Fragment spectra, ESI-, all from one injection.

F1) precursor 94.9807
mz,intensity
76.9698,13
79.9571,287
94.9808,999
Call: Ion CH3O3S-, likely [M-H]- of CH4O3S; structure open. (p = 0.95). Observed at 70 s.
Ranked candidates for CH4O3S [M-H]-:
0.50 Methanesulfonic acid, CS(=O)(=O)O
0.13 methanesulfinoperoxoic acid, CS(=O)OO
0.03 C=S(=O)(O)O
0.34 other
Peak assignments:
m/z 76.9698 CHO2S- (loss of H2O)
m/z 94.9808 CH3O3S- (precursor)

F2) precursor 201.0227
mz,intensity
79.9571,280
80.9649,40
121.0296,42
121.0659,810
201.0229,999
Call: Ion C8H9O4S-, likely [M-H]- of C8H10O4S; structure open. Likely class: Organic sulfuric acids and derivatives. (p = 0.88). Observed at 133 s.
Ranked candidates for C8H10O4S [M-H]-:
0.20 4-ethylphenyl hydrogen sulfate, CCc1ccc(OS(=O)(=O)O)cc1
0.05 3-ethylphenyl sulfate, CCc1cccc(OS(=O)(=O)O)c1
0.03 2,5-dimethylphenyl hydrogen sulfate, Cc1ccc(C)c(OS(=O)(=O)O)c1
0.72 other
Peak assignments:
m/z 80.9649 HO3S-
m/z 121.0296 C7H5O2- (loss of CH4O2S)
m/z 121.0659 C8H9O- (loss of SO3)
m/z 201.0229 C8H9O4S- (precursor)

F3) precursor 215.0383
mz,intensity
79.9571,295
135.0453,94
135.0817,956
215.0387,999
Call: Ion C9H11O4S-, likely [M-H]- of C9H12O4S; structure open. Likely class: Organic sulfuric acids and derivatives. (p = 1.00). Observed at 133 s.
Ranked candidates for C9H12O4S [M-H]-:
0.13 4-isopropylphenyl sulfate, CC(C)c1ccc(OS(=O)(=O)O)cc1
0.07 CC(C)c1cccc(OS(=O)(=O)O)c1 (in silico)
0.80 other
Peak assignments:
m/z 135.0453 C8H7O2- (loss of CH4O2S)
m/z 135.0817 C9H11O- (loss of SO3)
m/z 215.0387 C9H11O4S- (precursor)

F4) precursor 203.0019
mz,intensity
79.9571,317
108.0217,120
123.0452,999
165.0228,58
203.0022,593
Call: Ion C7H7O5S-, likely [M-H]- of C7H8O5S; structure open. Likely class: Organic sulfuric acids and derivatives. (p = 0.99). Observed at 138 s.
Ranked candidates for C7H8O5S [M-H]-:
0.07 [3-(hydroxymethyl)phenyl] hydrogen sulfate, O=S(=O)(O)Oc1cccc(CO)c1 (in silico)
0.06 O=S(=O)(O)Oc1ccccc1CO (in silico)
0.03 [4-(hydroxymethyl)phenyl] hydrogen sulfate, O=S(=O)(O)Oc1ccc(CO)cc1 (in silico)
0.84 other
Peak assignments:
m/z 108.0217 C6H4O2-•
m/z 123.0452 C7H7O2- (loss of SO3)
m/z 203.0022 C7H7O5S- (precursor)

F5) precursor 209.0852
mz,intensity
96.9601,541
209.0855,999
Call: Ion C8H17O4S-, likely [M-H]- of C8H18O4S; structure open. Likely class: Organic sulfuric acids and derivatives. (p = 0.92). Observed at 144 s.
Ranked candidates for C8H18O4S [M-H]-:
0.34 2-Ethylhexyl sulfate, CCCCC(CC)COS(=O)(=O)O
0.14 2-methylheptyl hydrogen sulfate, CCCCCC(C)COS(=O)(=O)O
0.08 Octyl sulfate, CCCCCCCCOS(=O)(=O)O
0.05 2-propylpentyl hydrogen sulfate, CCCC(CCC)COS(=O)(=O)O
0.03 4-ethylhexyl hydrogen sulfate, CCC(CC)CCCOS(=O)(=O)O
0.36 other
Peak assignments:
m/z 96.9601 HO4S-
m/z 209.0855 C8H17O4S- (precursor)

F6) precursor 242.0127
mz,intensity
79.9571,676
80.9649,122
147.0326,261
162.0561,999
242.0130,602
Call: Ion C9H8NO5S-, likely [M-H]- of C9H9NO5S; structure open. Likely class: Organic sulfuric acids and derivatives. (p = 0.99). Observed at 154 s.
Ranked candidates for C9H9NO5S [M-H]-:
0.19 (6-methoxy-1H-indol-5-yl) hydrogen sulfate, COc1cc2[nH]ccc2cc1OS(=O)(=O)O
0.07 Cn1ccc2cc(OS(=O)(=O)O)c(O)cc21 (in silico)
0.74 other
Peak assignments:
m/z 80.9649 HO3S-
m/z 147.0326 C8H5NO2-•
m/z 162.0561 C9H8NO2- (loss of SO3)
m/z 242.0130 C9H8NO5S- (precursor)

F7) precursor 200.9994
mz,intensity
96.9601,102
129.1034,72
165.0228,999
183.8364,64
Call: Ion C5H10ClO4S-, likely [M+Cl]- of C5H10O4S; structure open. Likely class: Organic sulfuric acids and derivatives. This ion alone may not settle the call. (p = 0.91). Observed at 155 s.
Peak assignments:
m/z 96.9601 HO4S-
m/z 165.0228 C5H9O4S- (loss of HCl)

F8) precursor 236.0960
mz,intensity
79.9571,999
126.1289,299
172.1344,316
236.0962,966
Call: Ion C9H18NO4S-, likely [M-H]- of C9H19NO4S; structure open. (p = 0.99). Observed at 156 s.
Ranked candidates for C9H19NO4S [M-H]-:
0.11 (dibutylamino)-oxomethanesulfonic acid, CCCCN(CCCC)C(=O)S(=O)(=O)O
0.89 other
Peak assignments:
m/z 126.1289 C8H16N-
m/z 172.1344 C9H18NO2- (loss of O2S)
m/z 236.0962 C9H18NO4S- (precursor)

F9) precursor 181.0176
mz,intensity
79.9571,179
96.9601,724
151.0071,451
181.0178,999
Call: Ion C5H9O5S-, likely [M-H]- of C5H10O5S; structure open. Likely class: Organic sulfuric acids and derivatives. (p = 0.99). Observed at 159 s.
Ranked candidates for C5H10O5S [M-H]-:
0.11 CC1(COS(=O)(=O)O)COC1 (in silico)
0.07 (5-methyl-2,2-dioxo-1,3,2-dioxathian-5-yl)methanol, CC1(CO)COS(=O)(=O)OC1
0.82 other
Peak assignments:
m/z 96.9601 HO4S- (loss of C5H8O)
m/z 151.0071 C4H7O4S- (loss of CH2O)
m/z 181.0178 C5H9O5S- (precursor)

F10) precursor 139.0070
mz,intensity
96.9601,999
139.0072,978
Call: Ion C3H7O4S-, likely [M-H]- of C3H8O4S; structure open. Likely class: Organic sulfuric acids and derivatives. (p = 0.98). Observed at 161 s.
Ranked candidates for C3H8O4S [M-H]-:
0.12 propyl hydrogen sulfate, CCCOS(=O)(=O)O
0.11 propan-2-yl hydrogen sulfate, CC(C)OS(=O)(=O)O
0.77 other
Peak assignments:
m/z 96.9601 HO4S- (loss of C3H6)
m/z 139.0072 C3H7O4S- (precursor)

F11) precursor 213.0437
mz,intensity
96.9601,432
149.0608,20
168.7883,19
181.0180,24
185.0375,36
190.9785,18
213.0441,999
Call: Ion C6H13O6S-, likely [M-H]- of C6H14O6S; structure open. Likely class: Organic sulfuric acids and derivatives. (p = 0.97). Observed at 183 s.
Peak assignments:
m/z 96.9601 HO4S-
m/z 181.0180 C5H9O5S- (loss of CH4O)
m/z 213.0441 C6H13O6S- (precursor)

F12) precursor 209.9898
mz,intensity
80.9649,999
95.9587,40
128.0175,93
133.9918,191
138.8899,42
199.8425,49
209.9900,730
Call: Ion C5H8NO4S2-, likely [M-H]- of C5H9NO4S2; structure open. (p = 0.97). Observed at 201 s.
Peak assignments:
m/z 80.9649 HO3S-
m/z 128.0175 C5H6NOS- (loss of H2O3S)
m/z 133.9918 C3H4NO3S- (loss of C2H4OS)
m/z 209.9900 C5H8NO4S2- (precursor)

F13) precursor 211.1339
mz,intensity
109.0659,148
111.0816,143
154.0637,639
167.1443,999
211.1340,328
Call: Ion C12H19O3-, likely [M-H]- of C12H20O3; structure open. (p = 0.99). Observed at 232 s.
Ranked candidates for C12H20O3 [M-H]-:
0.06 2-tert-butyl-5,5-dimethyl-4-oxohex-2-enoic acid, CC(C)(C)C(=O)C=C(C(=O)O)C(C)(C)C
0.06 3,3-bis(2-methylpropyl)oxolane-2,5-dione, CC(C)CC1(CC(C)C)CC(=O)OC1=O
0.06 3,5-ditert-butyl-5-hydroxyfuran-2-one, CC(C)(C)C1=CC(O)(C(C)(C)C)OC1=O
0.03 3,4-ditert-butyloxolane-2,5-dione, CC(C)(C)C1C(=O)OC(=O)C1C(C)(C)C
0.79 other
Peak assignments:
m/z 109.0659 C7H9O-
m/z 111.0816 C7H11O-
m/z 154.0637 C8H10O3-•
m/z 167.1443 C11H19O- (loss of CO2)
m/z 211.1340 C12H19O3- (precursor)

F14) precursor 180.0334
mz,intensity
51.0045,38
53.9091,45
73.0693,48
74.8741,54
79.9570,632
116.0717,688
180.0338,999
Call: Ion C5H10NO4S-, likely [M-H]- of C5H11NO4S; structure open. Likely class: Organic sulfonic acids and derivatives. (p = 0.99). Observed at 251 s.
Ranked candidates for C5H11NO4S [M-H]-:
0.49 Acamprosate, CC(=O)NCCCS(=O)(=O)O
0.12 2-(propanoylamino)ethanesulfonic acid, CCC(=O)NCCS(=O)(=O)O
0.39 other
Peak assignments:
m/z 116.0717 C5H10NO2- (loss of O2S)
m/z 180.0338 C5H10NO4S- (precursor)

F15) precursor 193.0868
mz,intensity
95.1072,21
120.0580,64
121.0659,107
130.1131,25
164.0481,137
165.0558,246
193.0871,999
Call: Ion C11H13O3-, likely [M-H]- of C11H14O3; structure open. Likely class: Benzene and substituted derivatives. (p = 0.98). Observed at 252 s.
Peak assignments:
m/z 120.0580 C8H8O-•
m/z 121.0659 C8H9O- (loss of C3H4O2)
m/z 164.0481 C9H8O3-•
m/z 165.0558 C9H9O3- (loss of C2H4)
m/z 193.0871 C11H13O3- (precursor)

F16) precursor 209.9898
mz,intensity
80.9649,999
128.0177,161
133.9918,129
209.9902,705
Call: Ion C5H8NO4S2-, likely [M-H]- of C5H9NO4S2; structure open. (p = 0.99). Observed at 254 s.
Peak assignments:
m/z 80.9649 HO3S-
m/z 128.0177 C5H6NOS- (loss of H2O3S)
m/z 133.9918 C3H4NO3S- (loss of C2H4OS)
m/z 209.9902 C5H8NO4S2- (precursor)

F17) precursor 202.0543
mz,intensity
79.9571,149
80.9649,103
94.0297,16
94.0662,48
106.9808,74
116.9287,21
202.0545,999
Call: Composition C8H12NO3S-; not identified further. (p = 0.96). Observed at 264 s.
Peak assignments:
m/z 80.9649 HO3S-
m/z 94.0297 C5H4NO-
m/z 94.0662 C6H8N-
m/z 106.9808 C2H3O3S- (loss of C6H9N)
m/z 202.0545 C8H12NO3S- (precursor)

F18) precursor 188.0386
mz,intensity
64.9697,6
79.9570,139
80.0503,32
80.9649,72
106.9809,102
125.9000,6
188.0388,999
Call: Composition C7H10NO3S-; not identified further. (p = 1.00). Observed at 265 s.
Peak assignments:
m/z 64.9697 HO2S-
m/z 80.0503 C5H6N-
m/z 80.9649 HO3S-
m/z 106.9809 C2H3O3S- (loss of C5H7N)
m/z 188.0388 C7H10NO3S- (precursor)

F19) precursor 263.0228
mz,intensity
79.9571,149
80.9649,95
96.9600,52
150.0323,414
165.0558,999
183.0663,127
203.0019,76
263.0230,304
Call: Ion C9H11O7S-, likely [M-H]- of C9H12O7S; structure open. (p = 0.99). Observed at 265 s.
Ranked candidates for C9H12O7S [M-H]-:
0.43 COc1cc(C(O)CO)ccc1OS(=O)(=O)O
0.17 3-methoxy-4-hydroxyphenylglycol sulfate, COc1cc(C(CO)OS(=O)(=O)O)ccc1O
0.40 other
Peak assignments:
m/z 80.9649 HO3S-
m/z 96.9600 HO4S-
m/z 150.0323 C8H6O3-•
m/z 165.0558 C9H9O3- (loss of H2O4S)
m/z 183.0663 C9H11O4- (loss of SO3)
m/z 203.0019 C7H7O5S- (loss of C2H4O2)
m/z 263.0230 C9H11O7S- (precursor)

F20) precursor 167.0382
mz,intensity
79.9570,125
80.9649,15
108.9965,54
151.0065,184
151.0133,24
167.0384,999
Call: Ion C5H11O4S-, likely [M-H]- of C5H12O4S; structure open. (p = 0.96). Observed at 269 s.
Ranked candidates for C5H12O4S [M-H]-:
0.12 3-hydroxy-3-methylbutane-1-sulfonic acid, CC(C)(O)CCS(=O)(=O)O
0.11 3-hydroxy-3-methylbutane-2-sulfonic acid, CC(C(C)(C)O)S(=O)(=O)O
0.04 3-hydroxypentane-2-sulfonic acid, CCC(O)C(C)S(=O)(=O)O
0.73 other
Peak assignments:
m/z 80.9649 HO3S- (loss of C5H10O)
m/z 108.9965 C2H5O3S- (loss of C3H6O)
m/z 151.0065 C4H7O4S- (loss of CH4)
m/z 167.0384 C5H11O4S- (precursor)

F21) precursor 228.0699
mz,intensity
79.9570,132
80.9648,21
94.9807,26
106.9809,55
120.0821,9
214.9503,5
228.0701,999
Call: Ion C10H14NO3S-, likely [M-H]- of C10H15NO3S; structure open. (p = 0.98). Observed at 270 s.
Ranked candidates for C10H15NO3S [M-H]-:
0.12 Cc1cccc(C)c1NCCS(=O)(=O)O (in silico)
0.06 Cc1cccc(NCCS(=O)(=O)O)c1C (in silico)
0.03 2-(2-phenylethylamino)ethanesulfonic acid, O=S(=O)(O)CCNCCc1ccccc1
0.79 other
Peak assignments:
m/z 80.9648 HO3S-
m/z 94.9807 CH3O3S-
m/z 106.9809 C2H3O3S-
m/z 120.0821 C8H10N-
m/z 228.0701 C10H14NO3S- (precursor)

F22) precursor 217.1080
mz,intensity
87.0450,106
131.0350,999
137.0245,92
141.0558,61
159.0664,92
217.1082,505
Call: Ion C10H17O5-, likely [M-H]- of C10H18O5; structure open. (p = 0.97). Observed at 272 s.
Peak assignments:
m/z 87.0450 C4H7O2-
m/z 131.0350 C5H7O4- (loss of C5H10O)
m/z 137.0245 C7H5O3- (loss of C3H12O2)
m/z 141.0558 C7H9O3- (loss of C3H8O2)
m/z 159.0664 C7H11O4- (loss of C3H6O)
m/z 217.1082 C10H17O5- (precursor)

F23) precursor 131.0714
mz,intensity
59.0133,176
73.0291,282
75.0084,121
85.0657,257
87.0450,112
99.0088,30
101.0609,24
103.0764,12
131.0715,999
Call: Composition C6H11O3-; not identified further. (p = 1.00). Observed at 319 s.
Peak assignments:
m/z 59.0133 C2H3O2- (loss of C4H8O)
m/z 73.0291 C3H5O2- (loss of C3H6O)
m/z 75.0084 C2H3O3- (loss of C4H8)
m/z 85.0657 C5H9O- (loss of CH2O2)
m/z 87.0450 C4H7O2- (loss of C2H4O)
m/z 101.0609 C5H9O2- (loss of CH2O)
m/z 103.0764 C5H11O2- (loss of CO)
m/z 131.0715 C6H11O3- (precursor)

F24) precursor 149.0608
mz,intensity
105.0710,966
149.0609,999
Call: Ion C9H9O2-, likely [M-H]- of C9H10O2; structure open. (p = 0.93). Observed at 320 s.
Peak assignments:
m/z 105.0710 C8H9- (loss of CO2)
m/z 149.0609 C9H9O2- (precursor)

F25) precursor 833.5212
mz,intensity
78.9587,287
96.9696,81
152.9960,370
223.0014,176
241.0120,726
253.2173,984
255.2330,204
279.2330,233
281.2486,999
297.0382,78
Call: Level 3: PI 16:1_18:1 | C43H79O13P | [M-H]-. Observed at 321 s.
Peak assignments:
m/z 78.9587 O3P-
m/z 96.9696 H2O4P-
m/z 152.9960 C3H6O5P-
m/z 223.0014 C6H8O7P-
m/z 241.0120 C6H10O8P-
m/z 253.2173 C16H29O2-
m/z 255.2330 C16H31O2-
m/z 279.2330 C18H31O2-
m/z 281.2486 C18H33O2-
m/z 297.0382 C9H14O9P-

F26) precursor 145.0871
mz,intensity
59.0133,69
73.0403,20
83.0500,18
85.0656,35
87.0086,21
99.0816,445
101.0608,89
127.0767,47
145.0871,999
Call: Composition C7H13O3-; not identified further. (p = 1.00). Observed at 327 s.
Peak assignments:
m/z 59.0133 C2H3O2- (loss of C5H10O)
m/z 83.0500 C5H7O- (loss of C2H6O2)
m/z 85.0656 C5H9O- (loss of C2H4O2)
m/z 87.0086 C3H3O3- (loss of C4H10)
m/z 99.0816 C6H11O- (loss of CH2O2)
m/z 101.0608 C5H9O2- (loss of C2H4O)
m/z 127.0767 C7H11O2- (loss of H2O)
m/z 145.0871 C7H13O3- (precursor)

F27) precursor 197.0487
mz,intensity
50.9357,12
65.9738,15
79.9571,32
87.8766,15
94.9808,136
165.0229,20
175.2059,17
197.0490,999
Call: Ion C6H13O5S-, likely [M-H]- of C6H14O5S; structure open. Likely class: Organic sulfonic acids and derivatives. (p = 0.92). Observed at 426 s.
Peak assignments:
m/z 94.9808 CH3O3S-
m/z 165.0229 C5H9O4S- (loss of CH4O)
m/z 197.0490 C6H13O5S- (precursor)

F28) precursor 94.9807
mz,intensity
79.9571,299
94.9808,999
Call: Ion CH3O3S-, likely [M-H]- of CH4O3S; structure open. (p = 0.93). Observed at 426 s.
Ranked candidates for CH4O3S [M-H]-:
0.29 Methanesulfonic acid, CS(=O)(=O)O
0.08 methanesulfinoperoxoic acid, CS(=O)OO
0.63 other

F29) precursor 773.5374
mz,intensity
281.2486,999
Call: phosphatidylglycerol (or its isomer BMP); PG 18:1_18:1; C42H79O10P; [M-H]-. Observed at 458 s.
Peak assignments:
m/z 281.2486 C18H33O2-

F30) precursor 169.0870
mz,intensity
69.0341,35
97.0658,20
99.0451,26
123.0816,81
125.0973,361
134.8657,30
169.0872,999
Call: Precursor ion composition C9H13O3-; no structure assigned. Observed at 462 s.
Peak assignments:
m/z 69.0341 C4H5O-
m/z 97.0658 C6H9O- (loss of C3H4O2)
m/z 99.0451 C5H7O2- (loss of C4H6O)
m/z 123.0816 C8H11O- (loss of CH2O2)
m/z 125.0973 C8H13O- (loss of CO2)
m/z 169.0872 C9H13O3- (precursor)

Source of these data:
Source: Mus musculus
Mass spectrometer: Thermo Exactive Plus Orbitrap
Time: 9 h
Genotype: wild type
Treatment: cystine starvation
Method: HILIC, negative mode
Material: bone marrow-derived macrophages
Sample: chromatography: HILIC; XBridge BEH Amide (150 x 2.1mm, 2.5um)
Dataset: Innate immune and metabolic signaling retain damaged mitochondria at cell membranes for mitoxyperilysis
